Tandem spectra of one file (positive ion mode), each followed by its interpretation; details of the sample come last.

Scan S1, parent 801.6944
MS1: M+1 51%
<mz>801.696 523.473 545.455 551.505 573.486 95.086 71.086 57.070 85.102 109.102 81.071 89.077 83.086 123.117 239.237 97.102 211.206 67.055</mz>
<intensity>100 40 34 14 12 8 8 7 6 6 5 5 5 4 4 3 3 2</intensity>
<assignment>"precursor" "" "C33H62NaO4+" "" "C35H66NaO4+" "C7H11+" "C5H11+" "C4H9+" "C6H13+" "C8H13+" "C6H9+" "" "C6H11+" "C9H15+" "C16H31O+" "C7H13+" "C14H27O+" "C5H7+"</assignment>
What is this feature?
Ion formula probably C49H94NaO6+. RT 1249 s. CE 27.5.

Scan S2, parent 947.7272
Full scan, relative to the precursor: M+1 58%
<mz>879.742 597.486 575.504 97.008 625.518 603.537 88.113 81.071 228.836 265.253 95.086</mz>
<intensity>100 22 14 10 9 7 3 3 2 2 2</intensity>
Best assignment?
Not annotated. RT 1215 s. CE 27.5.

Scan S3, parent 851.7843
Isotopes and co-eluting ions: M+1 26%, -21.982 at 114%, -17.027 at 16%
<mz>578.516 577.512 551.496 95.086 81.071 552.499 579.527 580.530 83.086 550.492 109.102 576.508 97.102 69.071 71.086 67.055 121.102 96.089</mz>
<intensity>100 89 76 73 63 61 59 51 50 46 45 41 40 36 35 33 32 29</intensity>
<assignment>"C36H68NO4+" "" "" "C7H11+" "C6H9+" "C34H66NO4+" "" "" "C6H11+" "" "C8H13+" "" "C7H13+" "C5H9+" "C5H11+" "C5H7+" "C9H13+" ""</assignment>
Annotation?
The ion is C52H103N2O6+. Another ion of the same compound would help confirm this. RT 1243 s. CE 27.5.

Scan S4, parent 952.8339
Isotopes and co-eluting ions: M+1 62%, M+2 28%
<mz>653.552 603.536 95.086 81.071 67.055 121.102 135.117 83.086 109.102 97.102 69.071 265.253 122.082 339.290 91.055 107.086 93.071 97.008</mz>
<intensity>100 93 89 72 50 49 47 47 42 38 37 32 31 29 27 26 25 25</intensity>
<assignment>"C43H73O4+" "C39H71O4+" "C7H11+" "C6H9+" "C5H7+" "C9H13+" "C10H15+" "C6H11+" "C8H13+" "C7H13+" "C5H9+" "C18H33O+" "" "C21H39O3+" "C7H7+" "C8H11+" "C7H9+" ""</assignment>
Identity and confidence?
The ion is C61H110NO6+. Likely class: Glycerolipids. RT 1240 s. CE 27.5.

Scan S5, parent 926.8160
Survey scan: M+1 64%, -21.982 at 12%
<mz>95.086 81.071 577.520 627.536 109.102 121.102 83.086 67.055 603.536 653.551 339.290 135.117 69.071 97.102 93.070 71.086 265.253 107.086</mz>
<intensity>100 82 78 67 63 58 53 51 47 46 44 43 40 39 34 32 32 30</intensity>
<assignment>"C7H11+" "C6H9+" "C37H69O4+" "C41H71O4+" "C8H13+" "C9H13+" "C6H11+" "C5H7+" "C39H71O4+" "C43H73O4+" "C21H39O3+" "C10H15+" "C5H9+" "C7H13+" "C7H9+" "C5H11+" "C18H33O+" "C8H11+"</assignment>
Identity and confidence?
triacylglycerol; TG 56:5; C59H104O6; [M+NH4]+. RT 1246 s. CE 27.5.

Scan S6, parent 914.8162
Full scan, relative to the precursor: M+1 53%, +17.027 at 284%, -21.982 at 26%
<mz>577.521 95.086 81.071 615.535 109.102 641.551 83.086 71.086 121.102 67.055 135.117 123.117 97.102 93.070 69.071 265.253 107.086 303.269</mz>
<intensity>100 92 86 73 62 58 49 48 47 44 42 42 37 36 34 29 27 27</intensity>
<assignment>"C37H69O4+" "C7H11+" "C6H9+" "C40H71O4+" "C8H13+" "C42H73O4+" "C6H11+" "C5H11+" "C9H13+" "C5H7+" "C10H15+" "C9H15+" "C7H13+" "C7H9+" "C5H9+" "C18H33O+" "C8H11+" "C21H35O+"</assignment>
What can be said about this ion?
[M+NH4]+ of TG 55:4, C58H104O6 (rule-based lipid annotation). Sum composition; the individual chains are not resolved. RT 1272 s. CE 27.5.

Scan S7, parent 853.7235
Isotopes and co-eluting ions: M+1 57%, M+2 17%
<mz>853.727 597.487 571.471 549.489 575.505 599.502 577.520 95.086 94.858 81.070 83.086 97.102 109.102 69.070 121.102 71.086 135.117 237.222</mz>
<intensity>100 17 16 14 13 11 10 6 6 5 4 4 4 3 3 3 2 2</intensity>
<assignment>"precursor" "C37H66NaO4+" "C35H64NaO4+" "" "" "C37H68NaO4+" "" "C7H11+" "" "C6H9+" "C6H11+" "C7H13+" "C8H13+" "C5H9+" "C9H13+" "C5H11+" "C10H15+" "C16H29O+"</assignment>
What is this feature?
Ion C53H98NaO6+, likely [M+Na]+ of C53H98O6; structure open. Likely class: Glycerolipids. RT 1219 s. CE 27.5.

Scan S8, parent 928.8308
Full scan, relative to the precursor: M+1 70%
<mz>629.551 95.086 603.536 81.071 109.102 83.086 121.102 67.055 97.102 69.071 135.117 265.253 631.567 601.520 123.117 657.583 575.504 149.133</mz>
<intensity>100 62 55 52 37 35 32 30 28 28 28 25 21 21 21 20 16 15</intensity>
<assignment>"C41H73O4+" "C7H11+" "C39H71O4+" "C6H9+" "C8H13+" "C6H11+" "C9H13+" "C5H7+" "C7H13+" "C5H9+" "C10H15+" "C18H33O+" "C41H75O4+" "C39H69O4+" "C9H15+" "C43H77O4+" "C37H67O4+" "C11H17+"</assignment>
Identity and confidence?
Level 3: TG 56:4 | C59H106O6 | [M+NH4]+. RT 1278 s. CE 27.5.

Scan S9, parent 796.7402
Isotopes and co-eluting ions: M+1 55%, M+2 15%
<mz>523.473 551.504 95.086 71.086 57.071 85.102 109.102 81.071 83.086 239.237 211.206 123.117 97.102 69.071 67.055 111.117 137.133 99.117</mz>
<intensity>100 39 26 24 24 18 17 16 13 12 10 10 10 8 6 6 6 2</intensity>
<assignment>"C33H63O4+" "C35H67O4+" "C7H11+" "C5H11+" "C4H9+" "C6H13+" "C8H13+" "C6H9+" "C6H11+" "C16H31O+" "C14H27O+" "C9H15+" "C7H13+" "C5H9+" "C5H7+" "C8H15+" "C10H17+" ""</assignment>
Identity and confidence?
Level 3: TG 46:0 | C49H94O6 | [M+NH4]+. RT 1241 s. CE 27.5.

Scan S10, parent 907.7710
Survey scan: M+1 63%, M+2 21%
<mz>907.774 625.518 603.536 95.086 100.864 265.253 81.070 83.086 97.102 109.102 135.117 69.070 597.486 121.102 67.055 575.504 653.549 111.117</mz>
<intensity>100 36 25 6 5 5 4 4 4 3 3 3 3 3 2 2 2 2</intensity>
<assignment>"precursor" "C39H70NaO4+" "" "C7H11+" "" "C18H33O+" "C6H9+" "C6H11+" "C7H13+" "C8H13+" "C10H15+" "C5H9+" "" "C9H13+" "" "" "" "C8H15+"</assignment>
Identity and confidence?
C57H104O6, [M+Na]+: TG 54:3 or an isomer (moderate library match). RT 1267 s. CE 27.5.

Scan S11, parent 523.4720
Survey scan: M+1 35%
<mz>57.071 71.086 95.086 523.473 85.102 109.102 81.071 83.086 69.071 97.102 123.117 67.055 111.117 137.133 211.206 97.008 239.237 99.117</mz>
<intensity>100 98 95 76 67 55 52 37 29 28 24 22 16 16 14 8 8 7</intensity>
<assignment>"C4H9+" "C5H11+" "C7H11+" "precursor" "C6H13+" "C8H13+" "C6H9+" "C6H11+" "C5H9+" "C7H13+" "C9H15+" "C5H7+" "C8H15+" "C10H17+" "C14H27O+" "" "C16H31O+" "C7H15+"</assignment>
Identity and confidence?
The ion is C33H63O4+. Likely class: Glycerolipids. Possibly an in-source product of S9. RT 1242 s. CE 27.5.

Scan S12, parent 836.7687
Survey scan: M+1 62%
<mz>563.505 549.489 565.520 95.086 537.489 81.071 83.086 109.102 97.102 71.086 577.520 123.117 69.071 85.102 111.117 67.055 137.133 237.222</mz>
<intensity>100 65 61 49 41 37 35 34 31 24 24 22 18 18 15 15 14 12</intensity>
<assignment>"C36H67O4+" "C35H65O4+" "C36H69O4+" "C7H11+" "C34H65O4+" "C6H9+" "C6H11+" "C8H13+" "C7H13+" "C5H11+" "C37H69O4+" "C9H15+" "C5H9+" "C6H13+" "C8H15+" "C5H7+" "C10H17+" "C16H29O+"</assignment>
Which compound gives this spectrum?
triacylglycerol; TG 49:1; C52H98O6; [M+NH4]+. Only the total of carbons and double bonds is known. RT 1243 s. CE 27.5.

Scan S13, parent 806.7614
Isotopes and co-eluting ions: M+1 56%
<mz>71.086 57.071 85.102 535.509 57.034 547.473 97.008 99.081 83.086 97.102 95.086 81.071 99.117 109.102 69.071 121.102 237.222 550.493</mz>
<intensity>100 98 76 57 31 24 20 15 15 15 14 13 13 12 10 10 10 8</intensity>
<assignment>"C5H11+" "C4H9+" "C6H13+" "C35H67O3+" "C3H5O+" "" "" "C6H11O+" "C6H11+" "C7H13+" "C7H11+" "C6H9+" "C7H15+" "C8H13+" "C5H9+" "C9H13+" "C16H29O+" ""</assignment>
Best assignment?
Ion C51H100NO5+, likely [M+NH4]+ of C51H96O5; structure open. RT 1250 s. CE 27.5.

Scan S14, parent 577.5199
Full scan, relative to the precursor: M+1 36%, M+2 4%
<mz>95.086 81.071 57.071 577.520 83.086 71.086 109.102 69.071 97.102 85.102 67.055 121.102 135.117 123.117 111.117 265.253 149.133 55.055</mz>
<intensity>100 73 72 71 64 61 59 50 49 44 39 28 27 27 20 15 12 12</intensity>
<assignment>"C7H11+" "C6H9+" "C4H9+" "precursor" "C6H11+" "C5H11+" "C8H13+" "C5H9+" "C7H13+" "C6H13+" "C5H7+" "C9H13+" "C10H15+" "C9H15+" "C8H15+" "C18H33O+" "C11H17+" "C4H7+"</assignment>
Which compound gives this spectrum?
The ion is C37H69O4+. Likely class: Glycerolipids. RT 1228 s. CE 27.5.

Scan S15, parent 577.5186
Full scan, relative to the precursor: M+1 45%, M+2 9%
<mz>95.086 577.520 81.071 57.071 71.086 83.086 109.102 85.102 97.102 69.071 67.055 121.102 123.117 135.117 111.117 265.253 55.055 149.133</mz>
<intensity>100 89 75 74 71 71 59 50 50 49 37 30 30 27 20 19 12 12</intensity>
<assignment>"C7H11+" "precursor" "C6H9+" "C4H9+" "C5H11+" "C6H11+" "C8H13+" "C6H13+" "C7H13+" "C5H9+" "C5H7+" "C9H13+" "C9H15+" "C10H15+" "C8H15+" "C18H33O+" "C4H7+" "C11H17+"</assignment>
Which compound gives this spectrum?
The ion is C37H69O4+. Likely class: Glycerolipids. RT 1297 s. CE 27.5.

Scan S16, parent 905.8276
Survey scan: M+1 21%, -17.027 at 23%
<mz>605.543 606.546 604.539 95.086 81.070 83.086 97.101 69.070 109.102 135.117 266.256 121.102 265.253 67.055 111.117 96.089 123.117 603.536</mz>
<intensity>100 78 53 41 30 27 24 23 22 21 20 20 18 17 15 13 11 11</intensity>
<assignment>"C38H71NO4+•" "C38H72NO4+" "" "C7H11+" "C6H9+" "C6H11+" "C7H13+" "C5H9+" "C8H13+" "C10H15+" "" "C9H13+" "C18H33O+" "C5H7+" "C8H15+" "" "C9H15+" ""</assignment>
Annotation?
The ion is C56H109N2O6+. Another ion of the same compound would help confirm this. RT 1270 s. CE 27.5.

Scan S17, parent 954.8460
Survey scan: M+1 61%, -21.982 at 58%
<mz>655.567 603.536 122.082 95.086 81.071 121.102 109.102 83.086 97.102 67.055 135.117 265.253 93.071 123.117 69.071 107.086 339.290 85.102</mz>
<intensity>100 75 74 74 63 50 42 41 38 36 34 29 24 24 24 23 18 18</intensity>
<assignment>"C43H75O4+" "C39H71O4+" "" "C7H11+" "C6H9+" "C9H13+" "C8H13+" "C6H11+" "C7H13+" "C5H7+" "C10H15+" "C18H33O+" "C7H9+" "C9H15+" "C5H9+" "C8H11+" "C21H39O3+" "C6H13+"</assignment>
Which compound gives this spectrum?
The ion is C61H112NO6+. RT 1293 s. CE 27.5.

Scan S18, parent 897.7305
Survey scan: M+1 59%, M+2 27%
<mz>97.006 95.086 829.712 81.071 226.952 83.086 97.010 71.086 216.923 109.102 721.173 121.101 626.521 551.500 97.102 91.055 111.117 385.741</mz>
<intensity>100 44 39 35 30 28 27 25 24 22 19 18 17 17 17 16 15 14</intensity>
<assignment>"C3H6KO+" "C7H11+" "C51H98KO5+" "C6H9+" "" "C6H11+" "" "C5H11+" "" "C8H13+" "" "C9H13+" "" "C37H68K+" "C7H13+" "C7H7+" "C8H15+" ""</assignment>
Best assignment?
Ion formula probably C55H102KO6+. RT 1271 s. CE 27.5.

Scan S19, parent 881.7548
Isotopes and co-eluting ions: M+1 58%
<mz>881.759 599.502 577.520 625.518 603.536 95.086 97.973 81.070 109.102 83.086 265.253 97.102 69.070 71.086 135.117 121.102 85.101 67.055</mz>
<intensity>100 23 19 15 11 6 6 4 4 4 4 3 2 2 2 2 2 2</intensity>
<assignment>"precursor" "C37H68NaO4+" "" "C39H70NaO4+" "" "C7H11+" "" "C6H9+" "C8H13+" "C6H11+" "C18H33O+" "C7H13+" "C5H9+" "C5H11+" "C10H15+" "C9H13+" "C6H13+" "C5H7+"</assignment>
Annotation?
Ion C55H102NaO6+, likely [M+Na]+ of C55H102O6; structure open. Likely class: Glycerolipids. RT 1278 s. CE 27.5.

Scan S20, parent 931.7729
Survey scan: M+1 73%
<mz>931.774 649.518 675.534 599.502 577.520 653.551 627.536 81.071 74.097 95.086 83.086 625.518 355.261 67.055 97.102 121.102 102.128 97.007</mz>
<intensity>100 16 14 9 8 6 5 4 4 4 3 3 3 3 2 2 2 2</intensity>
<assignment>"precursor" "C41H70NaO4+" "C43H72NaO4+" "C37H68NaO4+" "" "" "" "C6H9+" "" "C7H11+" "C6H11+" "C39H70NaO4+" "C22H36NaO2+" "C5H7+" "C7H13+" "C9H13+" "" ""</assignment>
Identity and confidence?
Ion C59H104NaO6+, likely [M+Na]+ of C59H104O6; structure open. Likely class: Glycerolipids. RT 1253 s. CE 27.5.

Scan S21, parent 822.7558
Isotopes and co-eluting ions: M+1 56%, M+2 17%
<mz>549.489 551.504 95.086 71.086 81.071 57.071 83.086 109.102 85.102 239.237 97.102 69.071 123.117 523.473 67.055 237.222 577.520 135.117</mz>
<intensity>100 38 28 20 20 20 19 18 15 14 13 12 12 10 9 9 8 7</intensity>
<assignment>"C35H65O4+" "C35H67O4+" "C7H11+" "C5H11+" "C6H9+" "C4H9+" "C6H11+" "C8H13+" "C6H13+" "C16H31O+" "C7H13+" "C5H9+" "C9H15+" "C33H63O4+" "C5H7+" "C16H29O+" "C37H69O4+" "C10H15+"</assignment>
What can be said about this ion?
triacylglycerol; TG 48:1; C51H96O6; [M+NH4]+. RT 1230 s. CE 27.5.

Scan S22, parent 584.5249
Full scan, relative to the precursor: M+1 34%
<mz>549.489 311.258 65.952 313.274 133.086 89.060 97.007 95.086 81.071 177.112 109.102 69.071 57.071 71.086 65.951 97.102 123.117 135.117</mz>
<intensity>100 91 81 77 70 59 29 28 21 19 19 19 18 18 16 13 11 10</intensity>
<assignment>"C35H65O4+" "C19H35O3+" "" "C19H37O3+" "" "" "" "C7H11+" "C6H9+" "" "C8H13+" "C5H9+" "C4H9+" "C5H11+" "" "C7H13+" "C9H15+" "C10H15+"</assignment>
Identity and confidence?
diacylglycerol; DG 16:0_16:1; C35H66O5; [M+NH4]+. Chain lengths come from the fragments; sn-positions and double-bond positions are open. RT 1237 s. CE 27.5.

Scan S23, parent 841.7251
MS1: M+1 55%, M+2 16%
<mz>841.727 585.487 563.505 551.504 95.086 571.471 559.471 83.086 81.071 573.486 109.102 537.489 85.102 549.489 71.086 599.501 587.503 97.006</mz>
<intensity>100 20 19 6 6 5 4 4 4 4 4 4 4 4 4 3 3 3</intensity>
<assignment>"precursor" "C36H66NaO4+" "" "" "C7H11+" "C35H64NaO4+" "C34H64NaO4+" "C6H11+" "C6H9+" "C35H66NaO4+" "C8H13+" "" "C6H13+" "" "C5H11+" "" "C36H68NaO4+" ""</assignment>
What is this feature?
Ion C52H98NaO6+, likely [M+Na]+ of C52H98O6; structure open. Likely class: Glycerolipids. RT 1268 s. CE 27.5.

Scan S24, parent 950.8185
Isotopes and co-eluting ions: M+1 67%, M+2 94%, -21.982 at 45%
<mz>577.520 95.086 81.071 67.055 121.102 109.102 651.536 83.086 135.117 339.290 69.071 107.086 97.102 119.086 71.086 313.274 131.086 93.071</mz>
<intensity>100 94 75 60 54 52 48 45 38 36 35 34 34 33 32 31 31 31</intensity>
<assignment>"C37H69O4+" "C7H11+" "C6H9+" "C5H7+" "C9H13+" "C8H13+" "C43H71O4+" "C6H11+" "C10H15+" "C21H39O3+" "C5H9+" "C8H11+" "C7H13+" "C9H11+" "C5H11+" "C19H37O3+" "C10H11+" "C7H9+"</assignment>
Annotation?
The ion is C61H108NO6+. Likely class: Glycerolipids. RT 1218 s. CE 27.5.

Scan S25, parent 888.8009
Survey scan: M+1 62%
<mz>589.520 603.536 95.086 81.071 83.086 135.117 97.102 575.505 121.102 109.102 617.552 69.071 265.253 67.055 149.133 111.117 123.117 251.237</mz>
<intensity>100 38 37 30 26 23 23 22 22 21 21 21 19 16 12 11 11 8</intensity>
<assignment>"C38H69O4+" "C39H71O4+" "C7H11+" "C6H9+" "C6H11+" "C10H15+" "C7H13+" "C37H67O4+" "C9H13+" "C8H13+" "C40H73O4+" "C5H9+" "C18H33O+" "C5H7+" "C11H17+" "C8H15+" "C9H15+" "C17H31O+"</assignment>
What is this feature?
[M+NH4]+ of TG 53:3, C56H102O6 (rule-based lipid annotation). RT 1238 s. CE 27.5.

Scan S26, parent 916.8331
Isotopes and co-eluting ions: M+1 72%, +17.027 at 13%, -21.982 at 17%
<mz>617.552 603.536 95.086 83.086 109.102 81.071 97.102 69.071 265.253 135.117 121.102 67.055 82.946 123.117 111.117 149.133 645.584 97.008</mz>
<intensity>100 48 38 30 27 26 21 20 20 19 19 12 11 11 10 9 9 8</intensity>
<assignment>"C40H73O4+" "C39H71O4+" "C7H11+" "C6H11+" "C8H13+" "C6H9+" "C7H13+" "C5H9+" "C18H33O+" "C10H15+" "C9H13+" "C5H7+" "" "C9H15+" "C8H15+" "C11H17+" "C42H77O4+" ""</assignment>
Best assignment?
Level 3: TG 55:3 | C58H106O6 | [M+NH4]+. Only the total of carbons and double bonds is known. RT 1303 s. CE 27.5.

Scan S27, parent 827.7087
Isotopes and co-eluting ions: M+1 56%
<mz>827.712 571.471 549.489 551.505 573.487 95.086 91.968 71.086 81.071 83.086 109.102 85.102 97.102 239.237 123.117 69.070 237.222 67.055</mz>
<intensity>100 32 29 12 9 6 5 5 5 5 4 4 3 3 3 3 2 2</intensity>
<assignment>"precursor" "C35H64NaO4+" "" "" "C35H66NaO4+" "C7H11+" "" "C5H11+" "C6H9+" "C6H11+" "C8H13+" "C6H13+" "C7H13+" "C16H31O+" "C9H15+" "C5H9+" "C16H29O+" "C5H7+"</assignment>
Annotation?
Ion C51H96NaO6+, likely [M+Na]+ of C51H96O6; structure open. Likely class: Glycerolipids. RT 1235 s. CE 27.5.

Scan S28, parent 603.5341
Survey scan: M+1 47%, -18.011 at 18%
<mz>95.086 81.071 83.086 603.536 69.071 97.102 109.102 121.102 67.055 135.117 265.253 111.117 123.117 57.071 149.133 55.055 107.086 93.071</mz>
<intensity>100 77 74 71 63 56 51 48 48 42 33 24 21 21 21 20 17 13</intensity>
<assignment>"C7H11+" "C6H9+" "C6H11+" "precursor" "C5H9+" "C7H13+" "C8H13+" "C9H13+" "C5H7+" "C10H15+" "C18H33O+" "C8H15+" "C9H15+" "C4H9+" "C11H17+" "C4H7+" "C8H11+" "C7H9+"</assignment>
What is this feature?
The ion is C39H71O4+. RT 1277 s. CE 27.5.

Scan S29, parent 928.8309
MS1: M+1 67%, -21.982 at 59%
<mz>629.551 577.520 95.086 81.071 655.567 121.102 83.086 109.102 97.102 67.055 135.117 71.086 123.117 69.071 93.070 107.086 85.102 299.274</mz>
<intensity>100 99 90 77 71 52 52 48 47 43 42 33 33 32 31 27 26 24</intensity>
<assignment>"C41H73O4+" "C37H69O4+" "C7H11+" "C6H9+" "C43H75O4+" "C9H13+" "C6H11+" "C8H13+" "C7H13+" "C5H7+" "C10H15+" "C5H11+" "C9H15+" "C5H9+" "C7H9+" "C8H11+" "C6H13+" "C22H35+"</assignment>
What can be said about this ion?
Level 3: TG 56:4 | C59H106O6 | [M+NH4]+. Only the total of carbons and double bonds is known. RT 1300 s. CE 27.5.

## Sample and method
Sample origin: Homo sapiens
Mass spectrometer: Thermo Q Exactive Orbitrap
Study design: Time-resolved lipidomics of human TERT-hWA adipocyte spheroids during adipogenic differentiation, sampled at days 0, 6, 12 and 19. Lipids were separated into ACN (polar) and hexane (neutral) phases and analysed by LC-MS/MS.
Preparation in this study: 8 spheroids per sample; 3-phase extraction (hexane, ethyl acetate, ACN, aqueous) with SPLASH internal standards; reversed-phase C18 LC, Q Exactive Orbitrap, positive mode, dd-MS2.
Run details: strain: TERT-hWA; extract: hexane phase; treatment: adipogenic differentiation cocktail; method: hexane phase; reversed phase C18; positive mode; material: Adipocyte spheroids; time: day 12
Study: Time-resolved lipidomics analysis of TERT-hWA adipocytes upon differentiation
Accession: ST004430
